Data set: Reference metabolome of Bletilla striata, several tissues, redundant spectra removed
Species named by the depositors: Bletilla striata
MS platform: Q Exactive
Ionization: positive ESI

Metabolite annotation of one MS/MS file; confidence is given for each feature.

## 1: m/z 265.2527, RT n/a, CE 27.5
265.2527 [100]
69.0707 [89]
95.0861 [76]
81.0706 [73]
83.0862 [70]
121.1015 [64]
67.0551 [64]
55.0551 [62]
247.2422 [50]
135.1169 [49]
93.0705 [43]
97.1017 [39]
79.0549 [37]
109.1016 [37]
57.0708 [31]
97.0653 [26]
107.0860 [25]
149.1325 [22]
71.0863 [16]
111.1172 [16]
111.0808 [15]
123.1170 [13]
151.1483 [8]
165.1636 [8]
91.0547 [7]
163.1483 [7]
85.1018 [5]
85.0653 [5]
Likely formula C18H34O2 ([M+H-H2O]+, ion C18H33O+). Likely class: Fatty Acyls. Estimated probability 0.93.
Annotated peaks: 265.2527 precursor | 247.2422 C18H31+ (loss of H2O) | 165.1636 C12H21+ | 163.1483 C12H19+ | 151.1483 C11H19+ | 149.1325 C11H17+ | 135.1169 C10H15+ | 123.1170 C9H15+ | 121.1015 C9H13+ | 111.1172 C8H15+ | 111.0808 C7H11O+ | 109.1016 C8H13+ | 107.0860 C8H11+ | 97.1017 C7H13+ | 97.0653 C6H9O+ | 95.0861 C7H11+ | 93.0705 C7H9+ | 91.0547 C7H7+ | 85.1018 C6H13+ | 85.0653 C5H9O+ | 83.0862 C6H11+ | 81.0706 C6H9+ | 79.0549 C6H7+ | 71.0863 C5H11+ | 69.0707 C5H9+ | 67.0551 C5H7+ | 57.0708 C4H9+ | 55.0551 C4H7+

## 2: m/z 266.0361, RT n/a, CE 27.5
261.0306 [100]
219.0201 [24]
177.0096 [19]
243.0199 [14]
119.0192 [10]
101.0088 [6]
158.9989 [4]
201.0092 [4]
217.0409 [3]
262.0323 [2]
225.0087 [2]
Unknown.

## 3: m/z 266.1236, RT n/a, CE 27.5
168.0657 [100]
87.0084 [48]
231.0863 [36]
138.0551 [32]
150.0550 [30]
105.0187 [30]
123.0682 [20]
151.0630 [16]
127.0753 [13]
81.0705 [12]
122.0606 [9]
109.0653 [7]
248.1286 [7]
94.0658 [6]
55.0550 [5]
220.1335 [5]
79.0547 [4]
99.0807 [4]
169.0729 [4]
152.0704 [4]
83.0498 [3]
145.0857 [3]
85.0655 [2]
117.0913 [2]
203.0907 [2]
Composition C10H20NO7+; not identified further. Estimated probability 0.96.
Annotated peaks: 231.0863 C10H15O6+ (loss of H2O + NH3) | 168.0657 C8H10NO3+ (loss of C2H10O4) | 151.0630 C8H9NO2+• | 150.0550 C8H8NO2+ | 127.0753 C7H11O2+ | 109.0653 C7H9O+ | 105.0187 C3H5O4+ | 87.0084 C3H3O3+ | 81.0705 C6H9+ | 55.0550 C4H7+

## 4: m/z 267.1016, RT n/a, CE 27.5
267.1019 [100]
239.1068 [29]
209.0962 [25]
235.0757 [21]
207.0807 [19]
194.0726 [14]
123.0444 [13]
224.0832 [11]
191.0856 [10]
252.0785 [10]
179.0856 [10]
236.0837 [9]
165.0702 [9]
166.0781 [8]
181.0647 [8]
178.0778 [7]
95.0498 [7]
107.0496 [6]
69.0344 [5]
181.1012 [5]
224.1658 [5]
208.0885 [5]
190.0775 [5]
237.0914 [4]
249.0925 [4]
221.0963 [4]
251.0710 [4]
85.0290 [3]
Composition C17H15O3+; not identified further. Estimated probability 1.00.
Annotated peaks: 267.1019 precursor | 252.0785 C16H12O3+• | 251.0710 C16H11O3+ (loss of CH4) | 249.0925 C17H13O2+ (loss of H2O) | 239.1068 C16H15O2+ (loss of CO) | 237.0914 C16H13O2+ (loss of CH2O) | 236.0837 C16H12O2+• | 235.0757 C16H11O2+ (loss of CH4O) | 224.0832 C15H12O2+• | 221.0963 C16H13O+ (loss of CH2O2) | 209.0962 C15H13O+ (loss of C2H2O2) | 208.0885 C15H12O+• | 207.0807 C15H11O+ (loss of C2H4O2) | 194.0726 C14H10O+• | 191.0856 C15H11+ (loss of C2H4O3) | 190.0775 C15H10+• | 181.1012 C14H13+ (loss of C3H2O3) | 181.0647 C13H9O+ (loss of C4H6O2) | 179.0856 C14H11+ (loss of C3H4O3) | 178.0778 C14H10+• | 166.0781 C13H10+• | 165.0702 C13H9+ | 123.0444 C7H7O2+ | 107.0496 C7H7O+ | 95.0498 C6H7O+ | 85.0290 C4H5O2+ | 69.0344 C4H5O+

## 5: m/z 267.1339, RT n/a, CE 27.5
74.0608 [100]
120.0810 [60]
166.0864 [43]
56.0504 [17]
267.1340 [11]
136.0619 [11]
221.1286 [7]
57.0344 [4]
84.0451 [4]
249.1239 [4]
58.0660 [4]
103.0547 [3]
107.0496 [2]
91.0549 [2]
Neutral formula C13H18N2O4 ([M+H]+); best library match H-Thr-Phe-OH, SMILES CC(O)C(N)C(=O)NC(Cc1ccccc1)C(=O)O. Class: Organic acids and derivatives / Carboxylic acids and derivatives.
Annotated peaks: 267.1340 precursor | 249.1239 C13H17N2O3+ (loss of H2O) | 221.1286 C12H17N2O2+ (loss of CH2O2) | 166.0864 C9H12NO2+ (piece *NC(Cc1ccccc1)C(=O)O) | 120.0810 C8H10N+ phenylalanine immonium | 91.0549 C7H7+ benzyl/tropylium | 84.0451 C4H6NO+ | 74.0608 C3H8NO+ | 58.0660 C3H8N+ | 57.0344 C3H5O+ | 56.0504 C3H6N+

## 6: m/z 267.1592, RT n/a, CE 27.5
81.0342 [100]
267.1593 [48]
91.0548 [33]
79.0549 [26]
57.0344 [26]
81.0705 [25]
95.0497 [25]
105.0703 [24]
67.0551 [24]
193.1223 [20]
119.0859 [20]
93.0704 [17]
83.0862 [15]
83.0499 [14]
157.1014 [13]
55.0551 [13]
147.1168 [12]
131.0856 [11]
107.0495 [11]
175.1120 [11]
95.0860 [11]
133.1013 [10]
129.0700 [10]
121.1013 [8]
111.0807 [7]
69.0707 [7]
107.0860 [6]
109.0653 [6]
Likely formula C15H22O4 ([M+H]+, ion C15H23O4+). Estimated probability 0.75.
Annotated peaks: 267.1593 precursor | 193.1223 C12H17O2+ (loss of C3H6O2) | 175.1120 C12H15O+ (loss of C3H8O3) | 157.1014 C12H13+ | 147.1168 C11H15+ | 133.1013 C10H13+ | 131.0856 C10H11+ | 129.0700 C10H9+ | 121.1013 C9H13+ | 119.0859 C9H11+ | 111.0807 C7H11O+ | 109.0653 C7H9O+ | 107.0860 C8H11+ | 107.0495 C7H7O+ | 105.0703 C8H9+ | 95.0860 C7H11+ | 95.0497 C6H7O+ | 93.0704 C7H9+ | 91.0548 C7H7+ | 83.0862 C6H11+ | 83.0499 C5H7O+ | 81.0705 C6H9+ | 81.0342 C5H5O+ | 79.0549 C6H7+ | 69.0707 C5H9+ | 67.0551 C5H7+ | 57.0344 C3H5O+ | 55.0551 C4H7+
Possible structures for C15H22O4 [M+H]+ (probability): O=C(CCCCCCCc1ccco1)OCC1CO1 (in silico): 0.14 | not listed: 0.86

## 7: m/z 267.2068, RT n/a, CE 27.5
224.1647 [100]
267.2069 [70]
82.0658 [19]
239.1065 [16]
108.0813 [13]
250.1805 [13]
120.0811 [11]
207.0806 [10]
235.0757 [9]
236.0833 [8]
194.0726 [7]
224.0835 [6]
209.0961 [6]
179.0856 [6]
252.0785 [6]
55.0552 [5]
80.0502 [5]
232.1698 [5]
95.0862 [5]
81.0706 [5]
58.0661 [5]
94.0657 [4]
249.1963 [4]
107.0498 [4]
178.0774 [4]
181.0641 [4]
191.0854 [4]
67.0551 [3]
Composition C15H27N2O2+; not identified further. Estimated probability 0.98.
Annotated peaks: 267.2069 precursor | 250.1805 C15H24NO2+ (loss of NH3) | 232.1698 C15H22NO+ (loss of H2O + NH3) | 224.1647 C13H22NO2+ (loss of C2H5N) | 120.0811 C8H10N+ | 108.0813 C7H10N+ | 95.0862 C7H11+ | 94.0657 C6H8N+ | 82.0658 C5H8N+ | 81.0706 C6H9+ | 80.0502 C5H6N+ | 58.0661 C3H8N+ | 55.0552 C4H7+

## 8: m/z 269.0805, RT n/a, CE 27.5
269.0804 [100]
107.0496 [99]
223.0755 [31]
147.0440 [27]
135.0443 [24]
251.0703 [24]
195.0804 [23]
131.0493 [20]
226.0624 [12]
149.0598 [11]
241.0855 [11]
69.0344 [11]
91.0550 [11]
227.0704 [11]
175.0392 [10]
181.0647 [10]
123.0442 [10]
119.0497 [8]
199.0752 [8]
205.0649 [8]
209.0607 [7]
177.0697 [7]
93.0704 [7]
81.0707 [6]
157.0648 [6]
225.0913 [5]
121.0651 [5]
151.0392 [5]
Composition C16H13O4+; not identified further. Estimated probability 0.97.
Annotated peaks: 269.0804 precursor | 251.0703 C16H11O3+ (loss of H2O) | 227.0704 C14H11O3+ (loss of C2H2O) | 226.0624 C14H10O3+• | 225.0913 C15H13O2+ (loss of CO2) | 223.0755 C15H11O2+ (loss of CH2O2) | 209.0607 C14H9O2+ (loss of C2H4O2) | 205.0649 C15H9O+ (loss of CH2O2 + H2O) | 199.0752 C13H11O2+ (loss of C3H2O2) | 195.0804 C14H11O+ (loss of C2H2O3) | 181.0647 C13H9O+ (loss of C3H4O3) | 177.0697 C14H9+ (loss of C2H4O4) | 175.0392 C10H7O3+ (loss of C6H6O) | 157.0648 C11H9O+ | 151.0392 C8H7O3+ | 149.0598 C9H9O2+ | 147.0440 C9H7O2+ | 135.0443 C8H7O2+ | 131.0493 C9H7O+ | 123.0442 C7H7O2+ | 121.0651 C8H9O+ | 119.0497 C8H7O+ | 107.0496 C7H7O+ | 91.0550 C7H7+ | 69.0344 C4H5O+
Possible structures for C16H12O4 [M+H]+ (probability): spiro[3,4-dihydrochromene-2,2'-3H-1-benzofuran]-4',5'-dione, O=C1C=CC2=C(CC3(CCc4ccccc4O3)O2)C1=O: 0.07 | O=C1C=C2CCC3=CC(=O)C(=CC3=O)CCC1=CC2=O: 0.06 | not listed: 0.87

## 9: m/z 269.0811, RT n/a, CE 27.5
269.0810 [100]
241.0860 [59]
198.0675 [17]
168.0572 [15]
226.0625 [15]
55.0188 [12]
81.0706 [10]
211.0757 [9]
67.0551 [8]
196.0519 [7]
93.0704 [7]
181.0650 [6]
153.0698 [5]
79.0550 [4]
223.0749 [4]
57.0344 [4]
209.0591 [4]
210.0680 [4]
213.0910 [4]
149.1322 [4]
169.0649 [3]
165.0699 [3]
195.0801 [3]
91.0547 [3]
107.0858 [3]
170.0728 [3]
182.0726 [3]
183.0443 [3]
Composition C16H13O4+; not identified further. Estimated probability 1.00.
Annotated peaks: 269.0810 precursor | 241.0860 C15H13O3+ (loss of CO) | 226.0625 C14H10O3+• | 213.0910 C14H13O2+ (loss of C2O2) | 211.0757 C14H11O2+ (loss of C2H2O2) | 198.0675 C13H10O2+• | 196.0519 C13H8O2+• | 195.0801 C14H11O+ (loss of C2H2O3) | 183.0443 C12H7O2+ (loss of C4H6O2) | 181.0650 C13H9O+ (loss of C3H4O3) | 169.0649 C12H9O+ | 168.0572 C12H8O+• | 165.0699 C13H9+ | 153.0698 C12H9+ | 91.0547 C7H7+ | 79.0550 C6H7+ | 67.0551 C5H7+ | 57.0344 C3H5O+ | 55.0188 C3H3O+

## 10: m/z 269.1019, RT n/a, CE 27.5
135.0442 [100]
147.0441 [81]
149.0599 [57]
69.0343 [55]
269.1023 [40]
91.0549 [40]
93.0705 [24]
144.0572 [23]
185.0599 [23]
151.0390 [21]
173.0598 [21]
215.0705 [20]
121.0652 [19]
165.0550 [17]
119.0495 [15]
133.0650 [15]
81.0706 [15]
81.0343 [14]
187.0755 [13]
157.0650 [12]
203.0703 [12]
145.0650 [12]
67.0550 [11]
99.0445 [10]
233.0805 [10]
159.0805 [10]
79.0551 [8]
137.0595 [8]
Composition C13H17O6+; not identified further. Estimated probability 0.99.
Annotated peaks: 269.1023 precursor | 215.0705 C13H11O3+ (loss of 3 H2O) | 203.0703 C12H11O3+ (loss of CH6O3) | 187.0755 C12H11O2+ (loss of CH6O4) | 185.0599 C12H9O2+ (loss of CH8O4) | 173.0598 C11H9O2+ (loss of C2H8O4) | 165.0550 C9H9O3+ | 159.0805 C11H11O+ | 157.0650 C11H9O+ | 151.0390 C8H7O3+ | 149.0599 C9H9O2+ | 147.0441 C9H7O2+ | 145.0650 C10H9O+ | 144.0572 C10H8O+• | 137.0595 C8H9O2+ | 135.0442 C8H7O2+ | 133.0650 C9H9O+ | 121.0652 C8H9O+ | 119.0495 C8H7O+ | 99.0445 C5H7O2+ | 93.0705 C7H9+ | 91.0549 C7H7+ | 81.0706 C6H9+ | 81.0343 C5H5O+ | 79.0551 C6H7+ | 69.0343 C4H5O+ | 67.0550 C5H7+
Possible structures for C13H16O6 [M+H]+ (probability): O=C(O)c1cccc(C2OC(CO)CC(O)C2O)c1: 0.06 | O=Cc1ccc(C2OC(CO)C(O)C(O)C2O)cc1: 0.04 | not listed: 0.90

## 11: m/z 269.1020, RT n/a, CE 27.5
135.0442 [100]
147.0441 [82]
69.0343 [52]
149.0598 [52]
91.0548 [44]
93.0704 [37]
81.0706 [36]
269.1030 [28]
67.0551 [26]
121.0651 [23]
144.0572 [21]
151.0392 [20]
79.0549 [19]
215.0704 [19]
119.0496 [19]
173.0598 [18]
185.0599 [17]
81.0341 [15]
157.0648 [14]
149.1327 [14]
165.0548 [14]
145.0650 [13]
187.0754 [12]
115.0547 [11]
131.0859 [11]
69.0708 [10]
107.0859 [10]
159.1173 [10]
Composition C13H17O6+; not identified further. Estimated probability 0.99.
Annotated peaks: 269.1030 precursor | 215.0704 C13H11O3+ (loss of 3 H2O) | 187.0754 C12H11O2+ (loss of CH6O4) | 185.0599 C12H9O2+ (loss of CH8O4) | 173.0598 C11H9O2+ (loss of C2H8O4) | 165.0548 C9H9O3+ | 157.0648 C11H9O+ | 151.0392 C8H7O3+ | 149.0598 C9H9O2+ | 147.0441 C9H7O2+ | 145.0650 C10H9O+ | 144.0572 C10H8O+• | 135.0442 C8H7O2+ | 131.0859 C10H11+ | 121.0651 C8H9O+ | 119.0496 C8H7O+ | 115.0547 C9H7+ | 107.0859 C8H11+ | 93.0704 C7H9+ | 91.0548 C7H7+ | 81.0706 C6H9+ | 81.0341 C5H5O+ | 79.0549 C6H7+ | 69.0708 C5H9+ | 69.0343 C4H5O+ | 67.0551 C5H7+
Possible structures for C13H16O6 [M+H]+ (probability): O=C(O)c1cccc(C2OC(CO)CC(O)C2O)c1: 0.06 | O=Cc1ccc(C2OC(CO)C(O)C(O)C2O)cc1: 0.04 | not listed: 0.90

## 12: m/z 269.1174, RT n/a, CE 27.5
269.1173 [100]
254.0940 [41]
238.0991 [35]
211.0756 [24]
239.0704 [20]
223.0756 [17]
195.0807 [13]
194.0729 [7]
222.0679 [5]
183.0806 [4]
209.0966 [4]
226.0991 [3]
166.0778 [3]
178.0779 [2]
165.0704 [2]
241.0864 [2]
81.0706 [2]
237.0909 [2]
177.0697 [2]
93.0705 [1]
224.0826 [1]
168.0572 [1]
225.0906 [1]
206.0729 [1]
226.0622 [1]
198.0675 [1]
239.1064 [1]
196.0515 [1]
Composition C17H17O3+; not identified further. Estimated probability 1.00.
Annotated peaks: 269.1173 precursor | 254.0940 C16H14O3+• | 241.0864 C15H13O3+ (loss of C2H4) | 239.0704 C15H11O3+ (loss of C2H6) | 238.0991 C16H14O2+• | 237.0909 C16H13O2+ (loss of CH4O) | 223.0756 C15H11O2+ (loss of C2H6O) | 222.0679 C15H10O2+• | 211.0756 C14H11O2+ (loss of C3H6O) | 209.0966 C15H13O+ (loss of C2H4O2) | 195.0807 C14H11O+ (loss of C3H6O2) | 194.0729 C14H10O+• | 183.0806 C13H11O+ (loss of C4H6O2) | 177.0697 C14H9+ (loss of C3H8O3) | 165.0704 C13H9+ | 81.0706 C6H9+

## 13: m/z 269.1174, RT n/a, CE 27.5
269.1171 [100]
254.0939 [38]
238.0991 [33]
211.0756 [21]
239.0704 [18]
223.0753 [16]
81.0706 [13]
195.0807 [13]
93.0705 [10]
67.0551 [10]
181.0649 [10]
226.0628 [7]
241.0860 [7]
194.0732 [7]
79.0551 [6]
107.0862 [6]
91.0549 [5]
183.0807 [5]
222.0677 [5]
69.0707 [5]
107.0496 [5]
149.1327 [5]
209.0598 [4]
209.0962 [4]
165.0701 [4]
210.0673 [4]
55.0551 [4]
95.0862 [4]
Composition C17H17O3+; not identified further. Estimated probability 1.00.
Annotated peaks: 269.1171 precursor | 254.0939 C16H14O3+• | 241.0860 C15H13O3+ (loss of C2H4) | 239.0704 C15H11O3+ (loss of C2H6) | 238.0991 C16H14O2+• | 226.0628 C14H10O3+• | 223.0753 C15H11O2+ (loss of C2H6O) | 222.0677 C15H10O2+• | 211.0756 C14H11O2+ (loss of C3H6O) | 210.0673 C14H10O2+• | 209.0962 C15H13O+ (loss of C2H4O2) | 209.0598 C14H9O2+ (loss of C3H8O) | 195.0807 C14H11O+ (loss of C3H6O2) | 194.0732 C14H10O+• | 183.0807 C13H11O+ (loss of C4H6O2) | 181.0649 C13H9O+ (loss of C4H8O2) | 165.0701 C13H9+ | 107.0862 C8H11+ | 107.0496 C7H7O+ | 95.0862 C7H11+ | 93.0705 C7H9+ | 91.0549 C7H7+ | 81.0706 C6H9+ | 79.0551 C6H7+ | 69.0707 C5H9+ | 67.0551 C5H7+ | 55.0551 C4H7+

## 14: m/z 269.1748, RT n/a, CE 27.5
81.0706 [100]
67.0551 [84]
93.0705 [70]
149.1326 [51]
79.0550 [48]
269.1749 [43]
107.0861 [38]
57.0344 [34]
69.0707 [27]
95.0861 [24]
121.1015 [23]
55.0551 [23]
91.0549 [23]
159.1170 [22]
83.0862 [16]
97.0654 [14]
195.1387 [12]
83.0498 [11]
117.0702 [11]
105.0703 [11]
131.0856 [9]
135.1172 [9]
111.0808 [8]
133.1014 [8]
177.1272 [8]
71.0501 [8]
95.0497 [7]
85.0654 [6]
Composition C15H25O4+; not identified further. Estimated probability 1.00.
Annotated peaks: 269.1749 precursor | 195.1387 C12H19O2+ (loss of C3H6O2) | 177.1272 C12H17O+ (loss of C3H8O3) | 159.1170 C12H15+ | 149.1326 C11H17+ | 135.1172 C10H15+ | 133.1014 C10H13+ | 131.0856 C10H11+ | 121.1015 C9H13+ | 117.0702 C9H9+ | 111.0808 C7H11O+ | 107.0861 C8H11+ | 105.0703 C8H9+ | 97.0654 C6H9O+ | 95.0861 C7H11+ | 95.0497 C6H7O+ | 93.0705 C7H9+ | 91.0549 C7H7+ | 85.0654 C5H9O+ | 83.0862 C6H11+ | 83.0498 C5H7O+ | 81.0706 C6H9+ | 79.0550 C6H7+ | 71.0501 C4H7O+ | 69.0707 C5H9+ | 67.0551 C5H7+ | 57.0344 C3H5O+ | 55.0551 C4H7+

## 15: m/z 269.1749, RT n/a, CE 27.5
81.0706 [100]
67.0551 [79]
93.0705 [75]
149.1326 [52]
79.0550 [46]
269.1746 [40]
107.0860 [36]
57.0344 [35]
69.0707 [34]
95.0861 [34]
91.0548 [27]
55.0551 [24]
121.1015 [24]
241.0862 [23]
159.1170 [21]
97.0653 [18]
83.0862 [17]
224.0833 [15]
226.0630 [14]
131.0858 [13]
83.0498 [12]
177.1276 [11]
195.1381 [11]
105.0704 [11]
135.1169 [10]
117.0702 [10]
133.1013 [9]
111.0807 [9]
Composition C15H25O4+; not identified further. Estimated probability 1.00.
Annotated peaks: 269.1746 precursor | 195.1381 C12H19O2+ (loss of C3H6O2) | 177.1276 C12H17O+ (loss of C3H8O3) | 159.1170 C12H15+ | 149.1326 C11H17+ | 135.1169 C10H15+ | 133.1013 C10H13+ | 131.0858 C10H11+ | 121.1015 C9H13+ | 117.0702 C9H9+ | 111.0807 C7H11O+ | 107.0860 C8H11+ | 105.0704 C8H9+ | 97.0653 C6H9O+ | 95.0861 C7H11+ | 93.0705 C7H9+ | 91.0548 C7H7+ | 83.0862 C6H11+ | 83.0498 C5H7O+ | 81.0706 C6H9+ | 79.0550 C6H7+ | 69.0707 C5H9+ | 67.0551 C5H7+ | 57.0344 C3H5O+ | 55.0551 C4H7+

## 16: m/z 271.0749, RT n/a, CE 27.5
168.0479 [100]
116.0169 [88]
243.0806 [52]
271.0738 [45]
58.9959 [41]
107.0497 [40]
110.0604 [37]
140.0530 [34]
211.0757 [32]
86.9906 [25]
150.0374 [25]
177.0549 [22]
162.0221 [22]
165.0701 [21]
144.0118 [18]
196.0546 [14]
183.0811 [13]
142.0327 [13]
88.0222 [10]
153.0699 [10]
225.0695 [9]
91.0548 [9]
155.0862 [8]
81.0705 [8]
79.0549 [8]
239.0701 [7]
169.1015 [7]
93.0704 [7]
Composition C11H15N2O4S+; not identified further. Likely class: Carboxylic acids and derivatives. Estimated probability 0.94.
Annotated peaks: 271.0738 precursor | 243.0806 C10H15N2O3S+ (loss of CO) | 225.0695 C10H13N2O2S+ (loss of CH2O2) | 177.0549 C10H9O3+ (loss of CH6N2OS) | 168.0479 C8H10NOS+ | 162.0221 C5H8NO3S+ | 150.0374 C8H8NS+ | 144.0118 C5H6NO2S+ | 142.0327 C6H8NOS+ | 140.0530 C7H10NS+ | 116.0169 C4H6NOS+ | 110.0604 C6H8NO+ | 107.0497 C7H7O+ | 93.0704 C7H9+ | 91.0548 C7H7+ | 88.0222 C3H6NS+ | 86.9906 C3H3OS+ | 81.0705 C6H9+ | 79.0549 C6H7+ | 58.9959 C2H3S+

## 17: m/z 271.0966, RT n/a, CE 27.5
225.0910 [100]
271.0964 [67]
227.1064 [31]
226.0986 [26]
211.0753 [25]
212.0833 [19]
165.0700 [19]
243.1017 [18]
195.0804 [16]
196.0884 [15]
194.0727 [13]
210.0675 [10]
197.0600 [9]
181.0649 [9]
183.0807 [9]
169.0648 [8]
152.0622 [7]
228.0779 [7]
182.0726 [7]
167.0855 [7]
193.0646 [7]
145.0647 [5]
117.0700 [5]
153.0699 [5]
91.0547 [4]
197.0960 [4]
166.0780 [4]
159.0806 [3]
Composition C16H15O4+; not identified further. Estimated probability 0.99.
Annotated peaks: 271.0964 precursor | 243.1017 C15H15O3+ (loss of CO) | 226.0986 C15H14O2+• | 225.0910 C15H13O2+ (loss of CH2O2) | 212.0833 C14H12O2+• | 211.0753 C14H11O2+ (loss of C2H4O2) | 210.0675 C14H10O2+• | 197.0600 C13H9O2+ (loss of C3H6O2) | 196.0884 C14H12O+• | 195.0804 C14H11O+ (loss of C2H4O3) | 194.0727 C14H10O+• | 193.0646 C14H9O+ (loss of C2H6O3) | 183.0807 C13H11O+ (loss of C3H4O3) | 181.0649 C13H9O+ (loss of C3H6O3) | 169.0648 C12H9O+ | 167.0855 C13H11+ | 165.0700 C13H9+ | 153.0699 C12H9+ | 145.0647 C10H9O+ | 117.0700 C9H9+

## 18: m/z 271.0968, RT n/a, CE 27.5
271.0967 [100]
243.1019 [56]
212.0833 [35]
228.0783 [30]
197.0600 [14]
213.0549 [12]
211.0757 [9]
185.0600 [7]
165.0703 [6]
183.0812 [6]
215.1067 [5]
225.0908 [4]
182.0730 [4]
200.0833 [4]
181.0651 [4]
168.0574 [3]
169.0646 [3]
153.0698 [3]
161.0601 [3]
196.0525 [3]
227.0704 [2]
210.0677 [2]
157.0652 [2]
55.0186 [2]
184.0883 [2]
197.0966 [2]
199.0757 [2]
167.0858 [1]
Composition C16H15O4+; not identified further. Estimated probability 1.00.
Annotated peaks: 271.0967 precursor | 243.1019 C15H15O3+ (loss of CO) | 228.0783 C14H12O3+• | 227.0704 C14H11O3+ (loss of C2H4O) | 225.0908 C15H13O2+ (loss of CH2O2) | 215.1067 C14H15O2+ (loss of C2O2) | 213.0549 C13H9O3+ (loss of C3H6O) | 212.0833 C14H12O2+• | 211.0757 C14H11O2+ (loss of C2H4O2) | 197.0600 C13H9O2+ (loss of C3H6O2) | 185.0600 C12H9O2+ (loss of C4H6O2) | 183.0812 C13H11O+ (loss of C3H4O3) | 181.0651 C13H9O+ (loss of C3H6O3) | 169.0646 C12H9O+ | 165.0703 C13H9+ | 161.0601 C10H9O2+ | 153.0698 C12H9+

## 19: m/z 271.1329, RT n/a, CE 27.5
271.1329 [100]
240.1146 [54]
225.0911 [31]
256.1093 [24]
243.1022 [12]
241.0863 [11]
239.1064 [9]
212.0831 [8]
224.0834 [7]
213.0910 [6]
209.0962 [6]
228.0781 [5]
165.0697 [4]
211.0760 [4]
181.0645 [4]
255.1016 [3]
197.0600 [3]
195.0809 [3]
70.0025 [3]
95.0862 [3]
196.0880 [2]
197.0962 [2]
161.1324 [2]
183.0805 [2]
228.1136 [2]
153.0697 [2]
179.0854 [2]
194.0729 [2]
Composition C17H19O3+; not identified further. Estimated probability 1.00.
Annotated peaks: 271.1329 precursor | 256.1093 C16H16O3+• | 255.1016 C16H15O3+ (loss of CH4) | 243.1022 C15H15O3+ (loss of C2H4) | 241.0863 C15H13O3+ (loss of C2H6) | 240.1146 C16H16O2+• | 225.0911 C15H13O2+ (loss of C2H6O) | 224.0834 C15H12O2+• | 213.0910 C14H13O2+ (loss of C3H6O) | 212.0831 C14H12O2+• | 211.0760 C14H11O2+ (loss of C3H8O) | 209.0962 C15H13O+ (loss of C2H6O2) | 197.0962 C14H13O+ (loss of C3H6O2) | 197.0600 C13H9O2+ (loss of C4H10O) | 195.0809 C14H11O+ (loss of C3H8O2) | 183.0805 C13H11O+ (loss of C4H8O2) | 181.0645 C13H9O+ (loss of C4H10O2) | 165.0697 C13H9+ | 95.0862 C7H11+

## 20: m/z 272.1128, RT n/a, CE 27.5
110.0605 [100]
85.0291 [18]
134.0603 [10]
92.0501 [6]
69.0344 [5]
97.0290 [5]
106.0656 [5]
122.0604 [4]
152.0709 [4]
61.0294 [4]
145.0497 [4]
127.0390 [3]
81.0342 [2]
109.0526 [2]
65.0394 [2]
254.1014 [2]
Likely formula C12H17NO6 ([M+H]+, ion C12H18NO6+). Estimated probability 0.86.
Annotated peaks: 152.0709 C8H10NO2+ | 134.0603 C8H8NO+ | 122.0604 C7H8NO+ | 110.0605 C6H8NO+ | 106.0656 C7H8N+ | 97.0290 C5H5O2+ | 92.0501 C6H6N+ | 85.0291 C4H5O2+ | 69.0344 C4H5O+ | 61.0294 C2H5O2+
Possible structures for C12H17NO6 [M+H]+ (probability): P-aminophenyl-alpha-galactopyranoside, Nc1ccc(OC2OC(CO)C(O)C(O)C2O)cc1: 0.12 | not listed: 0.88
